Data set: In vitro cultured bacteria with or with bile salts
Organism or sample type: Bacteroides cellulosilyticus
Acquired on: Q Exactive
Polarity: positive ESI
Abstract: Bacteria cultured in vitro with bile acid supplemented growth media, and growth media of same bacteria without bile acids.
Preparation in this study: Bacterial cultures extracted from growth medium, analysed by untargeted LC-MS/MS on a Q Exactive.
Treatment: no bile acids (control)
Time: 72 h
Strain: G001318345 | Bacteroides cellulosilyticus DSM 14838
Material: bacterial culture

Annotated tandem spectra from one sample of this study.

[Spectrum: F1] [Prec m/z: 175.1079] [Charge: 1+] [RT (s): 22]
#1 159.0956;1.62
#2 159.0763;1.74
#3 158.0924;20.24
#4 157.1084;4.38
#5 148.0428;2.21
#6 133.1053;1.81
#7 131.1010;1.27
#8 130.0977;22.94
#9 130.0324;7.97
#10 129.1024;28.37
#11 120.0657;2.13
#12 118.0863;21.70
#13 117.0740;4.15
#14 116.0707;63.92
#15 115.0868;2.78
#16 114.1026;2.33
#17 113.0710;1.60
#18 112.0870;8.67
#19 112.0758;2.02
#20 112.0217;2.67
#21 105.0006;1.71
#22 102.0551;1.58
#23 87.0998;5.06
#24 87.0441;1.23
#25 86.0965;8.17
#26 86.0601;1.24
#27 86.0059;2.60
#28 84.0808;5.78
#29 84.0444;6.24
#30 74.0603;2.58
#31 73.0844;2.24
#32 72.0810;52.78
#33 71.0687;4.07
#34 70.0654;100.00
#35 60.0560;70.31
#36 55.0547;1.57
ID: Likely formula C7H14N2O3 ([M+H]+, ion C7H15N2O3+). Class: Carboxylic acids and derivatives. (p = 0.98).
Possible structures for C7H14N2O3 [M+H]+ (probability): Gly-Val, CC(C)C(NC(=O)CN)C(=O)O: 0.49 | not listed: 0.51
Annotated peaks: 129.1024 C6H13N2O+ | 118.0863 C5H12NO2+ | 116.0707 C5H10NO2+ | 86.0965 C5H12N+ | 84.0808 C5H10N+ | 84.0444 C4H6NO+ | 72.0810 C4H10N+ | 70.0654 C4H8N+

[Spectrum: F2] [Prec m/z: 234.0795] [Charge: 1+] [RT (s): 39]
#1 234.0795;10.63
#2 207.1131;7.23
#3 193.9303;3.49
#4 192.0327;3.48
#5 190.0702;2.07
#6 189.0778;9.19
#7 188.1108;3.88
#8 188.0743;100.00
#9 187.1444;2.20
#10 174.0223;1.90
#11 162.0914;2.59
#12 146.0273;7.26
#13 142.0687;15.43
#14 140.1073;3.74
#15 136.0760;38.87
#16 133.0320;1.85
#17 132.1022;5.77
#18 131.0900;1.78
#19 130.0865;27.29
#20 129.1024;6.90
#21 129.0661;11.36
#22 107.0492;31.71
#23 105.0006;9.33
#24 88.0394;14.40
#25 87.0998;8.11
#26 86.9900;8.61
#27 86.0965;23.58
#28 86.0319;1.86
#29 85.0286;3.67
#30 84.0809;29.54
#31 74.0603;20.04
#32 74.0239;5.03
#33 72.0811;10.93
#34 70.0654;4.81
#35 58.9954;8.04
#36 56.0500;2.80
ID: Likely formula C9H15NO4S ([M+H]+, ion C9H16NO4S+). Class: Carboxylic acids and derivatives. (p = 0.98).
Annotated peaks: 234.0795 C9H16NO4S+ (precursor) | 188.0743 C8H14NO2S+ | 146.0273 C5H8NO2S+ | 142.0687 C7H12NS+ | 136.0760 C8H10NO+ | 132.1022 C6H14NO2+ | 130.0865 C6H12NO2+ | 107.0492 C7H7O+ | 105.0006 C3H5O2S+ | 88.0394 C3H6NO2+ | 86.9900 C3H3OS+ | 86.0965 C5H12N+ | 84.0809 C5H10N+ | 74.0603 C3H8NO+ | 74.0239 C2H4NO2+ | 72.0811 C4H10N+ | 70.0654 C4H8N+ | 58.9954 C2H3S+

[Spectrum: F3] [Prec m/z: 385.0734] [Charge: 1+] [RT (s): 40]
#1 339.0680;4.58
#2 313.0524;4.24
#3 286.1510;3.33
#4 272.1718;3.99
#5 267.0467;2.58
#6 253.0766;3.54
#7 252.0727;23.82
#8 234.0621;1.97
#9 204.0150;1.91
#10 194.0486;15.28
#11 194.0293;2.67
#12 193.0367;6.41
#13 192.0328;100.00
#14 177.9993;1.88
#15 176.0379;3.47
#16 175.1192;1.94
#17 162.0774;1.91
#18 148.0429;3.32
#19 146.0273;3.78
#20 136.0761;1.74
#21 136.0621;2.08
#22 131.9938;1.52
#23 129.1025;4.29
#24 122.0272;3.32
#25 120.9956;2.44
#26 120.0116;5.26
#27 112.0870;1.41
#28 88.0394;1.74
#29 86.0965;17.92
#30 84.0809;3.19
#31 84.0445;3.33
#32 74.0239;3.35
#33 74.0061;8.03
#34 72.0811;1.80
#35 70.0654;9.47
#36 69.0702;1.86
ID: Likely formula C12H20N2O8S2 ([M+H]+, ion C12H21N2O8S2+). Class: Carboxylic acids and derivatives. (p = 0.90).
Possible structures for C12H20N2O8S2 [M+H]+ (probability): CC(O)C(=O)NC(CSSCC(NC(=O)C(C)O)C(=O)O)C(=O)O (in silico): 0.15 | not listed: 0.85
Annotated peaks: 339.0680 C11H19N2O6S2+ | 313.0524 C9H17N2O6S2+ | 252.0727 C9H18NO3S2+ | 194.0486 C6H12NO4S+ | 192.0328 C6H10NO4S+ | 129.1025 C6H13N2O+ | 120.0116 C3H6NO2S+ | 86.0965 C5H12N+ | 74.0061 C2H4NS+ | 70.0654 C4H8N+

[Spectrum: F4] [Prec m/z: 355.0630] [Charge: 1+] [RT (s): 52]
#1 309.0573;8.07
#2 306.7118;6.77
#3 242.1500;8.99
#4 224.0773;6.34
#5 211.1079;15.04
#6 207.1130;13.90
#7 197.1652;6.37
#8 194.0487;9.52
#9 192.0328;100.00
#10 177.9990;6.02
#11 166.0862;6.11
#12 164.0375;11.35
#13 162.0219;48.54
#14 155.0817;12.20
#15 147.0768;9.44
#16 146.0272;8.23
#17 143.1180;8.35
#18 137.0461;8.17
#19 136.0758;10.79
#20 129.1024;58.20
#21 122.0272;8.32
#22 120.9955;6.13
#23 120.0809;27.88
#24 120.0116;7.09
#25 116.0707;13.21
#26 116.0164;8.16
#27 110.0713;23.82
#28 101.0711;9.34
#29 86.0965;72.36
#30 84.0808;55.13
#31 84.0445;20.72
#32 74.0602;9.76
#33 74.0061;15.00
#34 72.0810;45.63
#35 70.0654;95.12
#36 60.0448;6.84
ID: Ion C11H19N2O7S2+; neutral C11H18N2O7S2, RDBE 4; structure open.
Annotated peaks: 309.0573 C10H17N2O5S2+ | 211.1079 C10H15N2O3+ | 194.0487 C6H12NO4S+ | 192.0328 C6H10NO4S+ | 166.0862 C9H12NO2+ | 164.0375 C5H10NO3S+ | 162.0219 C5H8NO3S+ | 155.0817 C7H11N2O2+ | 147.0768 C5H11N2O3+ | 146.0272 C5H8NO2S+ | 143.1180 C7H15N2O+ | 137.0461 C5H13S2+ | 136.0758 C8H10NO+ | 129.1024 C6H13N2O+ | 122.0272 C3H8NO2S+ | 120.9955 C3H5O3S+ | 120.0809 C8H10N+ | 120.0116 C3H6NO2S+ | 116.0707 C5H10NO2+ | 116.0164 C4H6NOS+ | 101.0711 C4H9N2O+ | 86.0965 C5H12N+ | 84.0808 C5H10N+ | 84.0445 C4H6NO+ | 74.0602 C3H8NO+ | 74.0061 C2H4NS+ | 72.0810 C4H10N+ | 70.0654 C4H8N+ | 60.0448 C2H6NO+

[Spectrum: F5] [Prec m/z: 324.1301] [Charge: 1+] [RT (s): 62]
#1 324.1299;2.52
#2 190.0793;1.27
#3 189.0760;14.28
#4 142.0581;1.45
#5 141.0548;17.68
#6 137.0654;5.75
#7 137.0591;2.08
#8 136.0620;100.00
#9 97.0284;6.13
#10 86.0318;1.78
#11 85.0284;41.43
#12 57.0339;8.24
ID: Likely formula C13H17N5O5 ([M+H]+, ion C13H18N5O5+). (p = 0.97).
Possible structures for C13H17N5O5 [M+H]+ (probability): CCC(=O)OC1C(O)C(CO)OC1n1cnc2c(N)ncnc21: 0.23 | CCOC1OC2C(CO)OC(n3cnc4c(N)ncnc43)C2O1: 0.12 | CCC(=O)OC1C(CO)OC(n2cnc3c(N)ncnc32)C1O: 0.03 | not listed: 0.62
Annotated peaks: 324.1299 C13H18N5O5+ (precursor) | 189.0760 C8H13O5+ | 141.0548 C7H9O3+ | 136.0620 C5H6N5+ | 97.0284 C5H5O2+ | 85.0284 C4H5O2+ | 57.0339 C3H5O+

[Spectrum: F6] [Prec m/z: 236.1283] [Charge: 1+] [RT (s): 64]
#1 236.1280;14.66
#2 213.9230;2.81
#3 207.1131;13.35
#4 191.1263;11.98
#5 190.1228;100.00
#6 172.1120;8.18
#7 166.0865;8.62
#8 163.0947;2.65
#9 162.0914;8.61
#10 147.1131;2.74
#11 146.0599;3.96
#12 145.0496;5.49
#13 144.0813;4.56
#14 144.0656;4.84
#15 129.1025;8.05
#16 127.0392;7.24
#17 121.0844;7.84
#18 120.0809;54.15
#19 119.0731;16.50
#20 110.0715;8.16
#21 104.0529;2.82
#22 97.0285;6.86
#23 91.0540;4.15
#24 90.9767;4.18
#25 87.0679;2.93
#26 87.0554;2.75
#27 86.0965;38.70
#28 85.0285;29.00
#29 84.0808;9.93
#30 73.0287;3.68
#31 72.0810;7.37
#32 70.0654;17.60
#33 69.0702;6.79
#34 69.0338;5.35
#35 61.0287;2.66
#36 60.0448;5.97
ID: Likely formula C13H17NO3 ([M+H]+, ion C13H18NO3+). Class: Carboxylic acids and derivatives. (p = 0.91).
Possible structures for C13H17NO3 [M+H]+ (probability): 2-(2-methylpropanoylamino)-3-phenylpropanoic acid, CC(C)C(=O)NC(Cc1ccccc1)C(=O)O: 0.08 | CC(=O)C(C)NC(Cc1ccccc1)C(=O)O (in silico): 0.06 | Phe-C4:0, CCCC(=O)NC(Cc1ccccc1)C(=O)O: 0.05 | not listed: 0.81
Annotated peaks: 236.1280 C13H18NO3+ (precursor) | 190.1228 C12H16NO+ | 172.1120 C12H14N+ | 166.0865 C9H12NO2+ | 162.0914 C10H12NO+ | 144.0813 C10H10N+ | 144.0656 C6H10NO3+ | 127.0392 C6H7O3+ | 120.0809 C8H10N+ | 119.0731 C8H9N+• | 97.0285 C5H5O2+ | 91.0540 C7H7+ | 86.0965 C5H12N+ | 85.0285 C4H5O2+ | 84.0808 C5H10N+ | 72.0810 C4H10N+ | 70.0654 C4H8N+ | 69.0702 C5H9+ | 69.0338 C4H5O+ | 60.0448 C2H6NO+

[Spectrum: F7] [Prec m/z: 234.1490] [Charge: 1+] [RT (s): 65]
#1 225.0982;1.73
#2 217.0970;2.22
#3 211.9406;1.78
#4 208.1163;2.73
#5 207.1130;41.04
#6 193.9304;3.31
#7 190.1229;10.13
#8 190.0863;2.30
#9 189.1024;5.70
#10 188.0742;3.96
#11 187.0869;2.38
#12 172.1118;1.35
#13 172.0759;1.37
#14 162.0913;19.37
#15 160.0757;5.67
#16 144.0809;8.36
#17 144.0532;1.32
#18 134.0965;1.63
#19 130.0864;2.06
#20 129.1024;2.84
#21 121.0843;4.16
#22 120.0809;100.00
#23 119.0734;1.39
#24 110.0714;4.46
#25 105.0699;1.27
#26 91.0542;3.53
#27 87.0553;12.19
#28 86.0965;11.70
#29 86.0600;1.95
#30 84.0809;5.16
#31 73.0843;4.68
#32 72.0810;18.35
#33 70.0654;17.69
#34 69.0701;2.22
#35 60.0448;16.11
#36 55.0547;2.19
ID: Ion formula C14H20NO2+; adduct and structure open. (p = 0.92).
Annotated peaks: 190.1229 C12H16NO+ | 162.0913 C10H12NO+ | 160.0757 C10H10NO+ | 144.0809 C10H10N+ | 120.0809 C8H10N+ | 86.0965 C5H12N+ | 84.0809 C5H10N+ | 72.0810 C4H10N+ | 70.0654 C4H8N+ | 60.0448 C2H6NO+

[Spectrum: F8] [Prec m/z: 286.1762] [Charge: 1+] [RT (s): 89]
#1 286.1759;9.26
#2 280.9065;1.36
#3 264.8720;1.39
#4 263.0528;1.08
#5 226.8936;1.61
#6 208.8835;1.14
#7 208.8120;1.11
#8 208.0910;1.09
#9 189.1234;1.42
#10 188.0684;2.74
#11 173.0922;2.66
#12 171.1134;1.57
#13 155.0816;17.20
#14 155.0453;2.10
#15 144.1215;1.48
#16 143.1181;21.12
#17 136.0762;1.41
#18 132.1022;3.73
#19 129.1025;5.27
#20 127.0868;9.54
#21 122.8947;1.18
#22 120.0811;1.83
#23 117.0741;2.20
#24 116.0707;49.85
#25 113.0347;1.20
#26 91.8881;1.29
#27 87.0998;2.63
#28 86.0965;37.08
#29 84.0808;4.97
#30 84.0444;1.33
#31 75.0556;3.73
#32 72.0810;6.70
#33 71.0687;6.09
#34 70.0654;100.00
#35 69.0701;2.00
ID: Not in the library, but it fragments like H-Pro-Val-OH (CC(C)C(NC(=O)C1CCCN1)C(=O)O) offset by +71.0371 = +C3H5NO. Likely C13H23N3O4, observed as [M+H]+. The scaffold is a hypothesis.
Annotated peaks: 286.1759 C13H24N3O4+ (precursor) | 189.1234 C8H17N2O3+ | 155.0816 C7H11N2O2+ | 143.1181 C7H15N2O+ | 129.1025 C6H13N2O+ | 116.0707 C5H10NO2+ | 86.0965 C5H12N+ | 84.0808 C5H10N+ | 84.0444 C4H6NO+ | 72.0810 C4H10N+ | 70.0654 C4H8N+ | 69.0701 C5H9+

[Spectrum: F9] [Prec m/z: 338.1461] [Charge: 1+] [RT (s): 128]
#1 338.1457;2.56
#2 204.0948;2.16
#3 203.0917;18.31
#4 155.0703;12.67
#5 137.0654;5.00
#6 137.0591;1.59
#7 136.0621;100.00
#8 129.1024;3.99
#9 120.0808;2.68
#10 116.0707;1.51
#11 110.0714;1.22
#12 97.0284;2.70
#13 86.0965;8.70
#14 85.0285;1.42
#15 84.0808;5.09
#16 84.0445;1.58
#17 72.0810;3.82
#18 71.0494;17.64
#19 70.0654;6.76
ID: Likely formula C14H19N5O5 ([M+H]+, ion C14H20N5O5+). Class: Purine nucleosides. (p = 0.95).
Annotated peaks: 338.1457 C14H20N5O5+ (precursor) | 203.0917 C9H15O5+ | 155.0703 C8H11O3+ | 136.0621 C5H6N5+ | 86.0965 C5H12N+ | 84.0808 C5H10N+ | 71.0494 C4H7O+ | 70.0654 C4H8N+

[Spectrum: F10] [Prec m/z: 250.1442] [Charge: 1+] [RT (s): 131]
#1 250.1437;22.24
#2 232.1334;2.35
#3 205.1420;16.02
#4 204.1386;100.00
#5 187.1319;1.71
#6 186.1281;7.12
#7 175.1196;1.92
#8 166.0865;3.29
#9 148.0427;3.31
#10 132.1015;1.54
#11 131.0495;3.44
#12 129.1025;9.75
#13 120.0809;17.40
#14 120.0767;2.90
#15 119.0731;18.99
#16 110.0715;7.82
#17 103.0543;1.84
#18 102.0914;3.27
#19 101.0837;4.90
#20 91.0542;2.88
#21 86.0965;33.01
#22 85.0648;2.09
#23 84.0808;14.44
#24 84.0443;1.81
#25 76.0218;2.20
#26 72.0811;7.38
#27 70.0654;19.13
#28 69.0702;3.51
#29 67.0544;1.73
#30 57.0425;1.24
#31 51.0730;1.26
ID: Ion formula C14H20NO3+; adduct and structure open. (p = 1.00).
Annotated peaks: 250.1437 C14H20NO3+ (precursor) | 204.1386 C13H18NO+ | 186.1281 C13H16N+ | 120.0809 C8H10N+ | 119.0731 C8H9N+• | 86.0965 C5H12N+ | 84.0808 C5H10N+ | 72.0811 C4H10N+ | 70.0654 C4H8N+

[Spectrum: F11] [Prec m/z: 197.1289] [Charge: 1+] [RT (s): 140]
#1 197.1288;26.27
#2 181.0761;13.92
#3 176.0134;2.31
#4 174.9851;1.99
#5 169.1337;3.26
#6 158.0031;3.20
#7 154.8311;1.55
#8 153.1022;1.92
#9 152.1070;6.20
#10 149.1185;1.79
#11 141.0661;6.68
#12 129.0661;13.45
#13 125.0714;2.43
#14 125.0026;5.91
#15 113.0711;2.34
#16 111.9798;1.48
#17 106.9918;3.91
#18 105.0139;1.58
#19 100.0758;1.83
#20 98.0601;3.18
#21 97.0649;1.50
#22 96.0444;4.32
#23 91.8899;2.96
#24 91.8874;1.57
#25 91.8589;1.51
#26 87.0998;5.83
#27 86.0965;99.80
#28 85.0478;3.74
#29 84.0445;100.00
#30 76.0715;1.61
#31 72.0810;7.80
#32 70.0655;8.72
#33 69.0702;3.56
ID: Ion formula C10H17N2O2+; adduct and structure open. Class: Carboxylic acids and derivatives. May be an in-source fragment. (p = 0.93).
Annotated peaks: 197.1288 C10H17N2O2+ (precursor) | 152.1070 C9H14NO+ | 141.0661 C6H9N2O2+ | 129.0661 C5H9N2O2+ | 96.0444 C5H6NO+ | 86.0965 C5H12N+ | 84.0445 C4H6NO+ | 72.0810 C4H10N+ | 70.0655 C4H8N+

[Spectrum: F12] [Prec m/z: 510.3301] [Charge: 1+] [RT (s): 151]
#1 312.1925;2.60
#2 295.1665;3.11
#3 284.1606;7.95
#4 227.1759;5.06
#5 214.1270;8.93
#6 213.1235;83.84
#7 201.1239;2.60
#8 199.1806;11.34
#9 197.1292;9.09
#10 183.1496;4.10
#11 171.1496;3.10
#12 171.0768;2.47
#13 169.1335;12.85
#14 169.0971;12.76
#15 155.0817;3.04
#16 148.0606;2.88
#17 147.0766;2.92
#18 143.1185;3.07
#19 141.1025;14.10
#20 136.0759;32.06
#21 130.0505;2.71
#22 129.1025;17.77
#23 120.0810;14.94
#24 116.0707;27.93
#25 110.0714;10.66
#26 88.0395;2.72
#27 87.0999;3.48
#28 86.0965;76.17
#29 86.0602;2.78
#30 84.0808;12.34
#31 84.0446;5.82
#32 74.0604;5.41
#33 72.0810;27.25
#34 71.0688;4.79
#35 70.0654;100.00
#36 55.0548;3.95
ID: Likely formula C25H43N5O6 ([M+H]+, ion C25H44N5O6+). Class: Polypeptides. (p = 0.97).
Possible structures for C25H43N5O6 [M+H]+ (probability): CC(C)CC(N)C(=O)NC(CC(C)C)C(=O)NC(C)C(=O)N1CCCC1C(=O)N1CCCC1C(=O)O (in silico): 0.06 | CCC(C)C(N)C(=O)NC(C(=O)NC(C)C(=O)N1CCCC1C(=O)N1CCCC1C(=O)O)C(C)CC (in silico): 0.03 | CCC(C)C(NC(=O)C(N)CC(C)C)C(=O)NC(C)C(=O)N1CCCC1C(=O)N1CCCC1C(=O)O (in silico): 0.03 | not listed: 0.88
Annotated peaks: 284.1606 C13H22N3O4+ | 227.1759 C12H23N2O2+ | 213.1235 C10H17N2O3+ | 199.1806 C11H23N2O+ | 197.1292 C10H17N2O2+ | 183.1496 C10H19N2O+ | 169.1335 C9H17N2O+ | 169.0971 C8H13N2O2+ | 141.1025 C7H13N2O+ | 136.0759 C8H10NO+ | 129.1025 C6H13N2O+ | 120.0810 C8H10N+ | 116.0707 C5H10NO2+ | 110.0714 C5H8N3+ | 86.0965 C5H12N+ | 84.0808 C5H10N+ | 84.0446 C4H6NO+ | 74.0604 C3H8NO+ | 72.0810 C4H10N+ | 70.0654 C4H8N+

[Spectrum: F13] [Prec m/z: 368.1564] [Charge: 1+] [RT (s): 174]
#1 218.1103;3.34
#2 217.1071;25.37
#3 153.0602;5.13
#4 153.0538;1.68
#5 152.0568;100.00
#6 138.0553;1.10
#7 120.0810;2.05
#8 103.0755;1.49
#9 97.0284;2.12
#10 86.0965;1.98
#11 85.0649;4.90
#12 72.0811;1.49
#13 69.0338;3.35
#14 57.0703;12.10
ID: Likely formula C15H21N5O6 ([M+H]+, ion C15H22N5O6+). (p = 0.99).
Possible structures for C15H21N5O6 [M+H]+ (probability): CC(C)CC(=O)Nc1nc2c(ncn2C2OC(CO)C(O)C2O)c(=O)[nH]1 (in silico): 0.16 | not listed: 0.84
Annotated peaks: 217.1071 C10H17O5+ | 152.0568 C5H6N5O+ | 85.0649 C5H9O+ | 57.0703 C4H9+

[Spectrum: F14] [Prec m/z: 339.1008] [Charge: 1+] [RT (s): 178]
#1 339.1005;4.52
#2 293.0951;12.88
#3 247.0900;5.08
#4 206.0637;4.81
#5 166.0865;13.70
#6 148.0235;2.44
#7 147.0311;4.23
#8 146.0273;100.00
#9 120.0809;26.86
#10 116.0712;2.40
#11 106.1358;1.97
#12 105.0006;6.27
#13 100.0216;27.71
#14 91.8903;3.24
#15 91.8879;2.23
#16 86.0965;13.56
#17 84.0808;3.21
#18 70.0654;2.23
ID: Likely formula C15H18N2O5S ([M+H]+, ion C15H19N2O5S+). Class: Carboxylic acids and derivatives. (p = 0.97).
Possible structures for C15H18N2O5S [M+H]+ (probability): CC1(C(=O)NC(Cc2ccccc2)C(=O)O)NC(C(=O)O)CS1 (in silico): 0.19 | O=C(O)C(Cc1ccccc1)NC(=O)C1CSCC(C(=O)O)N1 (in silico): 0.03 | not listed: 0.78
Annotated peaks: 339.1005 C15H19N2O5S+ (precursor) | 293.0951 C14H17N2O3S+ | 247.0900 C13H15N2OS+ | 206.0637 C11H12NOS+ | 166.0865 C9H12NO2+ | 146.0273 C5H8NO2S+ | 120.0809 C8H10N+ | 105.0006 C3H5O2S+ | 100.0216 C4H6NS+ | 86.0965 C5H12N+

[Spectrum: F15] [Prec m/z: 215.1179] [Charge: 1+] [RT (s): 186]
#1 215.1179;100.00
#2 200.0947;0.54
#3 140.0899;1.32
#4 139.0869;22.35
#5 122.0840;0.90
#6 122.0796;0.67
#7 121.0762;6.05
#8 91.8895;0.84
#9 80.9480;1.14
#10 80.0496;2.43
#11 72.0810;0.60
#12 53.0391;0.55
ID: Likely formula C13H14N2O ([M+H]+, ion C13H15N2O+). (p = 0.96).
Possible structures for C13H14N2O [M+H]+ (probability): 4-[(5,6-dimethylpyrazin-2-yl)methyl]phenol, Cc1ncc(Cc2ccc(O)cc2)nc1C: 0.16 | Cc1cnc(C)c(Cc2ccc(O)cc2)n1 (in silico): 0.04 | not listed: 0.80
Annotated peaks: 215.1179 C13H15N2O+ (precursor) | 139.0869 C7H11N2O+ | 121.0762 C7H9N2+ | 80.0496 C5H6N+

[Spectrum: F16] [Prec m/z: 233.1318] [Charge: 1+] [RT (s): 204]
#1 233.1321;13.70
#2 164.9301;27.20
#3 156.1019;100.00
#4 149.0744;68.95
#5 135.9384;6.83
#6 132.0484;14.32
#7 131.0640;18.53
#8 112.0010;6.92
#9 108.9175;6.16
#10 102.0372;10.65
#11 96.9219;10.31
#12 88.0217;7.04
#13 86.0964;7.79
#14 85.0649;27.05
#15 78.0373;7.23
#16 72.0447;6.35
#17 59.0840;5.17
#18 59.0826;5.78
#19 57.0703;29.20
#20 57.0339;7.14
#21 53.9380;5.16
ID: Likely formula C10H20N2O2S ([M+H]+, ion C10H21N2O2S+). Class: Carboxylic acids and derivatives. (p = 0.96).
Possible structures for C10H20N2O2S [M+H]+ (probability): CCC(C)C(=O)NCCC(=O)NCCS (in silico): 0.15 | not listed: 0.85
Annotated peaks: 233.1321 C10H21N2O2S+ (precursor) | 156.1019 C8H14NO2+ | 149.0744 C5H13N2OS+ | 132.0484 C5H10NOS+ | 131.0640 C5H11N2S+ | 102.0372 C4H8NS+ | 88.0217 C3H6NS+ | 86.0964 C5H12N+ | 85.0649 C5H9O+ | 78.0373 C2H8NS+ | 72.0447 C3H6NO+ | 57.0703 C4H9+ | 57.0339 C3H5O+

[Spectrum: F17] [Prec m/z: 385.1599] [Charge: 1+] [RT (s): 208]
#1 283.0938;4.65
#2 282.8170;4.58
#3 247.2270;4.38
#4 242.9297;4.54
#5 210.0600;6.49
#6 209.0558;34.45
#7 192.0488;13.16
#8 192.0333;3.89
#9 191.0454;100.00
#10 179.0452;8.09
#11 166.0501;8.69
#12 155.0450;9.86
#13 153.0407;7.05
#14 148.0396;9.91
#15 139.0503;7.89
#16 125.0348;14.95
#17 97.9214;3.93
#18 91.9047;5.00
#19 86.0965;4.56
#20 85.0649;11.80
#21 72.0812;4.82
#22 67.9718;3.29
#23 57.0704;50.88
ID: Likely formula C17H24N2O8 ([M+H]+, ion C17H25N2O8+). (p = 0.94).
Annotated peaks: 283.0938 C12H15N2O6+ | 209.0558 C9H9N2O4+ | 191.0454 C9H7N2O3+ | 179.0452 C8H7N2O3+ | 166.0501 C8H8NO3+ | 155.0450 C6H7N2O3+ | 148.0396 C8H6NO2+ | 139.0503 C6H7N2O2+ | 125.0348 C5H5N2O2+ | 86.0965 C5H12N+ | 85.0649 C5H9O+ | 72.0812 C4H10N+ | 57.0704 C4H9+

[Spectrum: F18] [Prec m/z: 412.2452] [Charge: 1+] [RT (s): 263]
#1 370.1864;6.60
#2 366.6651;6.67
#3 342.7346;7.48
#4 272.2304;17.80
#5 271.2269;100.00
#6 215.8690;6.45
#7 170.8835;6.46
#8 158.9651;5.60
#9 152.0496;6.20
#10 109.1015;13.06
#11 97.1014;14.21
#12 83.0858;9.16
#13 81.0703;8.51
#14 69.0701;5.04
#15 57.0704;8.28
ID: lysophosphatidylethanolamine; LPE 13:0; C18H38NO7P; [M+H]+.
Annotated peaks: 271.2269 C16H31O3+ | 152.0496 C11H6N+ | 109.1015 C8H13+ | 97.1014 C7H13+ | 83.0858 C6H11+ | 81.0703 C6H9+ | 69.0701 C5H9+ | 57.0704 C4H9+
